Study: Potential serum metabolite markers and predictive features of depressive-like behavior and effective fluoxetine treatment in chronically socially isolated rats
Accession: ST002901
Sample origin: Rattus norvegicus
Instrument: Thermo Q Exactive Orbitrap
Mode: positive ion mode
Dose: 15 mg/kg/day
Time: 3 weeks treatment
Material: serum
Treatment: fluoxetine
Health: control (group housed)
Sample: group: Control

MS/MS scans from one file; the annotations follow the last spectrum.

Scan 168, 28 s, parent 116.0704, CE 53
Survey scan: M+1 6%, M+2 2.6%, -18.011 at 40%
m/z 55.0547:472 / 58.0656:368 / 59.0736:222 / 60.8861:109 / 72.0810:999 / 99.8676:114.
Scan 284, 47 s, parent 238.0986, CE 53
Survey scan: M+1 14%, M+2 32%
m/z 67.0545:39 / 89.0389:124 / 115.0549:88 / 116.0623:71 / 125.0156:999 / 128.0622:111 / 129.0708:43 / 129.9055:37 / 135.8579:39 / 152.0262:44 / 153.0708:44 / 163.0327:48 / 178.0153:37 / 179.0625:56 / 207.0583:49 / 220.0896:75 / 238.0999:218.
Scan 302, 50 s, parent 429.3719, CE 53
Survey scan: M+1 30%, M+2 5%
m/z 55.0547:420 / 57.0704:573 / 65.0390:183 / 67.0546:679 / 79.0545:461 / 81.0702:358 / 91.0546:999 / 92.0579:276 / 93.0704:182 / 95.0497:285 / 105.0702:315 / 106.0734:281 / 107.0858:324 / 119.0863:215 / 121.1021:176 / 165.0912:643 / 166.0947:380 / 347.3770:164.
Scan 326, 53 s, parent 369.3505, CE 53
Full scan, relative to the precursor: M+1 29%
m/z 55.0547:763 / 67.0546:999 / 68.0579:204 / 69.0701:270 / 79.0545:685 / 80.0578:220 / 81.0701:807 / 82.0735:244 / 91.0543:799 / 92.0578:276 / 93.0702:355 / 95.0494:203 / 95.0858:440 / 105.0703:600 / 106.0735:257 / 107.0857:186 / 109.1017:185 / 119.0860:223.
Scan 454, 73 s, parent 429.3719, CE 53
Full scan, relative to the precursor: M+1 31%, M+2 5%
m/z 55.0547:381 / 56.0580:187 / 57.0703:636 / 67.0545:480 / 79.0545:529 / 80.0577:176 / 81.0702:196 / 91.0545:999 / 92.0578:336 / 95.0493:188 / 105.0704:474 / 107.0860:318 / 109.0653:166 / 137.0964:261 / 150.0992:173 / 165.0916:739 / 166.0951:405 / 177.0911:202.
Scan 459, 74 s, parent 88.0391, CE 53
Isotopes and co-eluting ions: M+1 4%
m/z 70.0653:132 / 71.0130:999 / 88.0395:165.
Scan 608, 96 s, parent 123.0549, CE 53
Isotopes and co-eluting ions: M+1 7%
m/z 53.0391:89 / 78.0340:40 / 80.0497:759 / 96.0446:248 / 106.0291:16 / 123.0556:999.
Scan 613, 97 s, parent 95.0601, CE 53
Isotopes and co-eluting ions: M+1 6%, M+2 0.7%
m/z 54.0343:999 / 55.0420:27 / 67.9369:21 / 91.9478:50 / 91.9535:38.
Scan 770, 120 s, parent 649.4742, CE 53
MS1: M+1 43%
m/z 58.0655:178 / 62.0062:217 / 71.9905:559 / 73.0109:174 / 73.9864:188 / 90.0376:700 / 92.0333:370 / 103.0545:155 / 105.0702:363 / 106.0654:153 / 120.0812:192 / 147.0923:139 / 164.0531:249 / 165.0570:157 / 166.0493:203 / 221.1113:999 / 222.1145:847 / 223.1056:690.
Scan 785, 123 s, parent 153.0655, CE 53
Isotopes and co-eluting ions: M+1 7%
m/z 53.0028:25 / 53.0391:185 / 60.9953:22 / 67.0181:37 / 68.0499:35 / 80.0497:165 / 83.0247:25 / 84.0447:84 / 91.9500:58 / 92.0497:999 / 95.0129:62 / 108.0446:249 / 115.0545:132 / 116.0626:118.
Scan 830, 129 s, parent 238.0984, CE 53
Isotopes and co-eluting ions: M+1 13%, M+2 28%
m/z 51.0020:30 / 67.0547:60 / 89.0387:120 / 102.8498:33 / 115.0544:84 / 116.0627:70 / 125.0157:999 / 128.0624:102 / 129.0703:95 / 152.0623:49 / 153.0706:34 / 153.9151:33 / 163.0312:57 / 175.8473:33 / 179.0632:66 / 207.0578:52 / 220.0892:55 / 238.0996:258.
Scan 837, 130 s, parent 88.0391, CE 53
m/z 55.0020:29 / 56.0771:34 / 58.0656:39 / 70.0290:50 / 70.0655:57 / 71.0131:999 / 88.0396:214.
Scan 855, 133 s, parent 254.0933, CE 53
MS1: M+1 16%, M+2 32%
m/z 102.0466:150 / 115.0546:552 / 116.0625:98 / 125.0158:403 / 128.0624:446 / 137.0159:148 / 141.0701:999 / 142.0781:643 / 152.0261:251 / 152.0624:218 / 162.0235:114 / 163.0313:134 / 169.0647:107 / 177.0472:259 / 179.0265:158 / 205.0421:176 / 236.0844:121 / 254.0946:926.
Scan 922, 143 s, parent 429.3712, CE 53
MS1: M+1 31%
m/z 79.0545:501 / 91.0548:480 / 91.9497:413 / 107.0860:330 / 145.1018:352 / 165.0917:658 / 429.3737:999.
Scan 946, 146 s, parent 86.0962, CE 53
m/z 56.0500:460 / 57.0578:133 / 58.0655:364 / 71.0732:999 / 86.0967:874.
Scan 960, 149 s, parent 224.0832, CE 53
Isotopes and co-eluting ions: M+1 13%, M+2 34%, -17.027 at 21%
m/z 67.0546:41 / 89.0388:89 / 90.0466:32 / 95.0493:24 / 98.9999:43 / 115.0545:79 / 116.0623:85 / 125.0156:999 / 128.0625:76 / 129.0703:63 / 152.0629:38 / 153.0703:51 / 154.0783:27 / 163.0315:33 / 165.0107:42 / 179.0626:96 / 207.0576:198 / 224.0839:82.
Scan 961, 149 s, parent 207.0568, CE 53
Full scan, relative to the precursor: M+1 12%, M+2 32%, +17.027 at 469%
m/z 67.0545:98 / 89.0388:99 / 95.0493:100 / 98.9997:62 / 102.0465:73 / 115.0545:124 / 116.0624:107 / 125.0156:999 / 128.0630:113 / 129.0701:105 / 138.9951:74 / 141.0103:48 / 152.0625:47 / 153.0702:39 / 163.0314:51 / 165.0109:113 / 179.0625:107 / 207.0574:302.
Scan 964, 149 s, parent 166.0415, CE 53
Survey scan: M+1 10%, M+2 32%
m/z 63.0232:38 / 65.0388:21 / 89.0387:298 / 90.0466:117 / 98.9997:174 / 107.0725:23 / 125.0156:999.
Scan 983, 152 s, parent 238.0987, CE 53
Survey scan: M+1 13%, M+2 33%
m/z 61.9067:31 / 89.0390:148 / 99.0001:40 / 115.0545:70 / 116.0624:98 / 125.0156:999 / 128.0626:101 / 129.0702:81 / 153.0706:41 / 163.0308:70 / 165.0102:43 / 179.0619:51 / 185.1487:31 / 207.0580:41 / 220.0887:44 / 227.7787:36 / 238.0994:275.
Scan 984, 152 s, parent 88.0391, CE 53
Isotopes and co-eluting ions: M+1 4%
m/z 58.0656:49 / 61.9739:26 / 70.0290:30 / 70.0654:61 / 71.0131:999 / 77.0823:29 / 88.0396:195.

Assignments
168 (116.0704): Ion formula C5H10NO2+; adduct and structure open.
Fragment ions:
- m/z 55.0547 C4H7+ (CH3NO2 lost)
- m/z 58.0656 C3H8N+ (C2H2O2 lost)
- m/z 72.0810 C4H10N+ (CO2 lost)
284 (238.0986): Ion formula C13H17ClNO+; adduct and structure open. Likely class: Benzene and substituted derivatives.
Fragment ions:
- m/z 89.0389 C7H5+
- m/z 115.0549 C9H7+
- m/z 125.0156 C7H6Cl+
- m/z 128.0622 C10H8+•
- m/z 129.0708 C10H9+
- m/z 152.0262 C8H7ClN+ (C5H10O lost)
- m/z 179.0625 C11H12Cl+ (C2H5NO lost)
- m/z 207.0583 C12H12ClO+ (CH5N lost)
- m/z 220.0896 C13H15ClN+ (H2O lost)
- m/z 238.0999 C13H17ClNO+ precursor
302 (429.3719): Ion formula C29H49O2+; adduct and structure open.
Chance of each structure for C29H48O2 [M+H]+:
- Cc1c(C)c2c(c(C)c1O)C=CC(C)(CCCC(C)CCCC(C)CCCC(C)C)O2 (36%)
- CC(=CCC1=C(C)C(=O)C(C)=C(C)C1=O)CCCC(C)CCCC(C)CCCC(C)C (10%)
- not listed (54%)
Fragment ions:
- m/z 55.0547 C4H7+
- m/z 57.0704 C4H9+
- m/z 65.0390 C5H5+
- m/z 67.0546 C5H7+
- m/z 79.0545 C6H7+
- m/z 81.0702 C6H9+
- m/z 91.0546 C7H7+
- m/z 93.0704 C7H9+
- m/z 95.0497 C6H7O+
- m/z 105.0702 C8H9+
- m/z 107.0858 C8H11+
- m/z 119.0863 C9H11+
- m/z 121.1021 C9H13+
- m/z 165.0912 C10H13O2+
326 (369.3505): Ion formula C27H45+; adduct and structure open.
Fragment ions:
- m/z 55.0547 C4H7+
- m/z 67.0546 C5H7+
- m/z 69.0701 C5H9+
- m/z 79.0545 C6H7+
- m/z 81.0701 C6H9+
- m/z 91.0543 C7H7+
- m/z 93.0702 C7H9+
- m/z 95.0858 C7H11+
- m/z 105.0703 C8H9+
- m/z 107.0857 C8H11+
- m/z 109.1017 C8H13+
- m/z 119.0860 C9H11+
454 (429.3719): Ion formula C29H49O2+; adduct and structure open.
Chance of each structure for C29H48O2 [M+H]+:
- Cc1c(C)c2c(c(C)c1O)C=CC(C)(CCCC(C)CCCC(C)CCCC(C)C)O2 (36%)
- CC(=CCC1=C(C)C(=O)C(C)=C(C)C1=O)CCCC(C)CCCC(C)CCCC(C)C (10%)
- not listed (54%)
Fragment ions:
- m/z 55.0547 C4H7+
- m/z 57.0703 C4H9+
- m/z 67.0545 C5H7+
- m/z 79.0545 C6H7+
- m/z 81.0702 C6H9+
- m/z 91.0545 C7H7+
- m/z 95.0493 C6H7O+
- m/z 105.0704 C8H9+
- m/z 107.0860 C8H11+
- m/z 109.0653 C7H9O+
- m/z 137.0964 C9H13O+
- m/z 165.0916 C10H13O2+
- m/z 177.0911 C11H13O2+
459 (88.0391): Ion formula C3H6NO2+; adduct and structure open.
Fragment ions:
- m/z 71.0130 C3H3O2+ (NH3 lost)
- m/z 88.0395 C3H6NO2+ precursor
608 (123.0549): Neutral formula C6H6N2O ([M+H]+); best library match Nicotinamide, SMILES NC(=O)c1cccnc1. Class: Organoheterocyclic compounds / Pyridines and derivatives.
Fragment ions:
- m/z 53.0391 C4H5+ (C2H2N2O lost)
- m/z 78.0340 C5H4N+ (CH3NO lost)
- m/z 80.0497 C5H6N+ (HNCO lost)
- m/z 96.0446 C5H6NO+ (HCN lost)
- m/z 106.0291 C6H4NO+ (NH3 lost)
- m/z 123.0556 C6H7N2O+ precursor
613 (95.0601): Ion formula C5H7N2+; adduct and structure open.
Fragment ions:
- m/z 54.0343 C3H4N+ (C2H3N lost)
770 (649.4742): Best formula C34H61FN8OS as [M+H]+; not identified further.
Fragment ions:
- m/z 58.0655 C3H8N+
- m/z 62.0062 CH4NS+
- m/z 71.9905 C2H2NS+
- m/z 73.0109 C3H5S+
- m/z 90.0376 C3H8NS+
- m/z 103.0545 C8H7+
- m/z 105.0702 C8H9+
- m/z 106.0654 C7H8N+
- m/z 120.0812 C8H10N+
- m/z 164.0531 C9H10NS+
- m/z 165.0570 C7H6FN4+
- m/z 221.1113 C12H17N2S+
785 (153.0655): C7H8N2O2, [M+H]+: Cn1ccc(=O)c(C(=N)O)c1 or an isomer (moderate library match). Belongs to Organoheterocyclic compounds / Pyridines and derivatives.
Fragment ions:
- m/z 53.0028 C3HO+
- m/z 53.0391 C4H5+
- m/z 67.0181 C4H3O+ (C3H6N2O lost)
- m/z 68.0499 C4H6N+ (C3H3NO2 lost)
- m/z 80.0497 C5H6N+ (C2H3NO2 lost)
- m/z 84.0447 C4H6NO+ (C3H3NO lost)
- m/z 92.0497 C6H6N+ (CH3NO2 lost)
- m/z 95.0129 C5H3O2+ (C2H6N2 lost)
- m/z 108.0446 C6H6NO+ (CH3NO lost)
830 (238.0984): Ion formula C13H17ClNO+; adduct and structure open. Likely class: Benzene and substituted derivatives.
Fragment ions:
- m/z 67.0547 C5H7+
- m/z 89.0387 C7H5+
- m/z 115.0544 C9H7+
- m/z 125.0157 C7H6Cl+
- m/z 128.0624 C10H8+•
- m/z 129.0703 C10H9+
- m/z 163.0312 C10H8Cl+ (C3H9NO lost)
- m/z 179.0632 C11H12Cl+ (C2H5NO lost)
- m/z 207.0578 C12H12ClO+ (CH5N lost)
- m/z 220.0892 C13H15ClN+ (H2O lost)
- m/z 238.0996 C13H17ClNO+ precursor
837 (88.0391): Ion formula C3H6NO2+; adduct and structure open.
Fragment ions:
- m/z 70.0290 C3H4NO+ (H2O lost)
- m/z 71.0131 C3H3O2+ (NH3 lost)
- m/z 88.0396 C3H6NO2+ precursor
855 (254.0933): Likely formula C13H16ClNO2 ([M+H]+, ion C13H17ClNO2+).
Chance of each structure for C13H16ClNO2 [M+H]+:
- 4-Hydroxyketamine, CNC1(c2ccccc2Cl)CC(O)CCC1=O (13%)
- Cyclohexanone, 2-(2-chlorophenyl)-6-hydroxy-2-(methylamino), CNC1(c2ccccc2Cl)CCCC(O)C1=O (12%)
- CNC1(c2ccccc2Cl)CCC(O)CC1=O (9%)
- not listed (66%)
Fragment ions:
- m/z 102.0466 C8H6+•
- m/z 115.0546 C9H7+
- m/z 125.0158 C7H6Cl+
- m/z 128.0624 C10H8+•
- m/z 137.0159 C8H6Cl+
- m/z 141.0701 C11H9+
- m/z 142.0781 C11H10+•
- m/z 152.0261 C8H7ClN+
- m/z 152.0624 C12H8+•
- m/z 162.0235 C10H7Cl+•
- m/z 163.0313 C10H8Cl+ (C3H9NO2 lost)
- m/z 177.0472 C11H10Cl+ (C2H7NO2 lost)
- m/z 179.0265 C10H8ClO+ (C3H9NO lost)
- m/z 205.0421 C12H10ClO+ (CH7NO lost)
- m/z 236.0844 C13H15ClNO+ (H2O lost)
- m/z 254.0946 C13H17ClNO2+ precursor
922 (429.3712): Tentative composition C29H49O2+.
Fragment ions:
- m/z 79.0545 C6H7+
- m/z 91.0548 C7H7+
- m/z 107.0860 C8H11+
- m/z 145.1018 C11H13+
- m/z 165.0917 C10H13O2+
- m/z 429.3737 C29H49O2+ precursor
946 (86.0962): Ion formula C5H12N+; adduct and structure open. Likely class: Organonitrogen compounds.
Fragment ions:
- m/z 56.0500 C3H6N+ (C2H6 lost)
- m/z 58.0655 C3H8N+ (C2H4 lost)
- m/z 86.0967 C5H12N+ precursor
960 (224.0832): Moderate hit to Norketamine, NC1(c2ccccc2Cl)CCCCC1=O; C12H14ClNO as [M+H]+. The formula is firmer than the structure. Belongs to Benzene and substituted derivatives.
Fragment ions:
- m/z 67.0546 C5H7+
- m/z 95.0493 C6H7O+
- m/z 115.0545 C9H7+
- m/z 125.0156 C7H6Cl+ (C5H9NO lost)
- m/z 129.0703 C10H9+ (C2H6ClNO lost)
- m/z 163.0315 C10H8Cl+ (C2H7NO lost)
- m/z 165.0107 C9H6ClO+ (C3H9N lost)
- m/z 179.0626 C11H12Cl+ (CH3NO lost)
- m/z 207.0576 C12H12ClO+ (NH3 lost)
- m/z 224.0839 C12H15ClNO+ precursor
961 (207.0568): Ion formula C12H12ClO+; adduct and structure open.
Fragment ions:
- m/z 67.0545 C5H7+
- m/z 89.0388 C7H5+
- m/z 95.0493 C6H7O+
- m/z 98.9997 C5H4Cl+
- m/z 115.0545 C9H7+ (C3H5ClO lost)
- m/z 116.0624 C9H8+•
- m/z 125.0156 C7H6Cl+ (C5H6O lost)
- m/z 128.0630 C10H8+•
- m/z 129.0701 C10H9+ (C2H3ClO lost)
- m/z 138.9951 C7H4ClO+ (C5H8 lost)
- m/z 141.0103 C7H6ClO+ (C5H6 lost)
- m/z 163.0314 C10H8Cl+ (C2H4O lost)
- m/z 165.0109 C9H6ClO+ (C3H6 lost)
- m/z 179.0625 C11H12Cl+ (CO lost)
- m/z 207.0574 C12H12ClO+ precursor
964 (166.0415): Ion formula C9H9ClN+; adduct and structure open. Likely class: Benzene and substituted derivatives.
Fragment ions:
- m/z 89.0387 C7H5+ (C2H4ClN lost)
- m/z 90.0466 C7H6+•
- m/z 98.9997 C5H4Cl+ (C4H5N lost)
- m/z 125.0156 C7H6Cl+ (C2H3N lost)
983 (238.0987): Ion formula C13H17ClNO+; adduct and structure open. Likely class: Benzene and substituted derivatives.
Fragment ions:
- m/z 89.0390 C7H5+
- m/z 99.0001 C5H4Cl+
- m/z 115.0545 C9H7+
- m/z 125.0156 C7H6Cl+
- m/z 128.0626 C10H8+•
- m/z 129.0702 C10H9+
- m/z 163.0308 C10H8Cl+ (C3H9NO lost)
- m/z 165.0102 C9H6ClO+ (C4H11N lost)
- m/z 179.0619 C11H12Cl+ (C2H5NO lost)
- m/z 207.0580 C12H12ClO+ (CH5N lost)
- m/z 220.0887 C13H15ClN+ (H2O lost)
- m/z 238.0994 C13H17ClNO+ precursor
984 (88.0391): Ion formula C3H6NO2+; adduct and structure open.
Fragment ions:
- m/z 71.0131 C3H3O2+ (NH3 lost)
- m/z 88.0396 C3H6NO2+ precursor
